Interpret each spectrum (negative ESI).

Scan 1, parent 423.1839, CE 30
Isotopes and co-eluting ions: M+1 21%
strong (>30%): 423.184 [precursor] 79.957 80.965 [HO3S-] 343.227 [C22H31O3- loss of SO3] 281.227 [C21H29-] 63.962 233.154 [C15H21O2-] 96.960 [HO4S-] 201.165 [C15H21-]
medium (5-30%): 313.111 [C15H21O5S-]
Assignment: C22H31O6S-; most likely C22H32O6S as [M-H]-. No structure assigned. Confidence 0.99. Observed at 295 s.

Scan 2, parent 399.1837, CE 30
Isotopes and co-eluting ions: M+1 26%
strong (>30%): 399.184 [precursor] 207.139 [C13H19O2-] 319.228 [C20H31O3- loss of SO3] 79.957 80.965 [HO3S-] 301.217 [C20H29O2- loss of H2O4S]
medium (5-30%): 63.962 219.139 [C14H19O2-] 96.960 [HO4S-] 381.173 [C20H29O5S- loss of H2O]
Assignment: C20H31O6S-; most likely C20H32O6S as [M-H]-. No structure assigned. Confidence 0.99. Observed at 296 s.

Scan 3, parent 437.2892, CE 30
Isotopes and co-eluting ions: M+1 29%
strong (>30%): 391.284 [C24H39O4- loss of CH2O2]
weak (<5%): 392.287
Assignment: Ion formula C25H41O6-; adduct and structure open. Class: Steroids and steroid derivatives. Confidence 1.00. Observed at 297 s.

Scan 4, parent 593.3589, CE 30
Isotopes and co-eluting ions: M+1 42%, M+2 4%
strong (>30%): 593.358 [precursor]
medium (5-30%): 203.082 [C11H11N2O2-] 464.301 [C26H42NO6-]
weak (<5%): 65.930 514.283 [C32H38N2O4-•] 549.368 [C34H49N2O4- loss of CO2] 74.025 [C2H4NO2-]
Assignment: [M-H]- of C35H50N2O6: Trp-CA, CC(CCC(=O)NC(Cc1c[nH]c2ccccc12)C(=O)O)C1CCC2C3C(O)CC4CC(O)CCC4(C)C3CC(O)C12C, or an isomer much like it. Class: Steroids and steroid derivatives. Confidence 0.91. Observed at 297 s.
Ranked candidates for C35H50N2O6 [M-H]-: Trp-CA, CC(CCC(=O)NC(Cc1c[nH]c2ccccc12)C(=O)O)C1CCC2C3C(O)CC4CC(O)CCC4(C)C3CC(O)C12C 0.20 | CC(CCC(=O)n1cc(CC(N)C(=O)O)c2ccccc21)C1CCC2C3C(O)CC4CC(O)CCC4(C)C3CC(O)C12C 0.04 | CC(CCC(=O)NC(Cc1c[nH]c2ccccc12)C(=O)O)C1C(O)CC2C3C(O)CC4CC(O)CCC4(C)C3CCC21C (in silico) 0.03 | not listed 0.73

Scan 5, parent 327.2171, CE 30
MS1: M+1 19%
strong (>30%): 327.216 [precursor] 309.206 [C18H29O4- loss of H2O]
medium (5-30%): 265.217 [C17H29O2- loss of CH2O3] 247.206 [C17H27O- loss of CH4O4]
weak (<5%): 291.196 [C18H27O3- loss of 2 H2O] 227.129
Assignment: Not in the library, but it fragments like 4-Oxododecanedioic acid (O=C(O)CCCCCCCC(=O)CCC(=O)O) offset by +84.0939 = +C6H12. Ion C18H31O5-, neutral C18H32O5. Likely change: C6H12 more (longer chain). The formula is firmer than the structure. Observed at 298 s.

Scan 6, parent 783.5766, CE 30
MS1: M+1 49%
strong (>30%): 391.284 [C24H39O4-]
weak (<5%): 392.288
Assignment: Ion formula C48H79O8-; adduct and structure open. Class: Steroids and steroid derivatives. Confidence 0.98. Observed at 298 s.

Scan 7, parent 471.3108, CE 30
strong (>30%): 471.312 [precursor]
medium (5-30%): 397.310 [C27H41O2- loss of C2H2O3] 441.301 [C28H41O4- loss of CH2O]
weak (<5%): 96.960
Assignment: Ion formula C29H43O5-; adduct and structure open. Confidence 0.99. Observed at 300 s.

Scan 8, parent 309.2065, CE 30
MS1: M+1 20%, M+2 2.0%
strong (>30%): 291.196 [C18H27O3- loss of H2O] 309.206 [precursor]
medium (5-30%): 171.102 [C9H15O3-] 195.102 [C11H15O3-] 195.138 [C12H19O2-] 113.097 [C7H13O-] 221.154 [C14H21O2- loss of C4H8O2] 223.133 [C13H19O3- loss of C5H10O] 247.206 [C17H27O- loss of CH2O3]
weak (<5%): 273.185 [C18H25O2- loss of 2 H2O]
Assignment: Ion formula C18H29O4-; adduct and structure open. Confidence 1.00. Observed at 302 s.

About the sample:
Organism or sample type: Mus musculus
Instrument: Thermo Orbitrap Exploris 120
Time: 8 weeks
Extract: 80% methanol-water
Material: ileal contents
Strain: C57BL/6J
Dose: 24 mg/kg
Treatment: sodium fluoride (gavage)
Project: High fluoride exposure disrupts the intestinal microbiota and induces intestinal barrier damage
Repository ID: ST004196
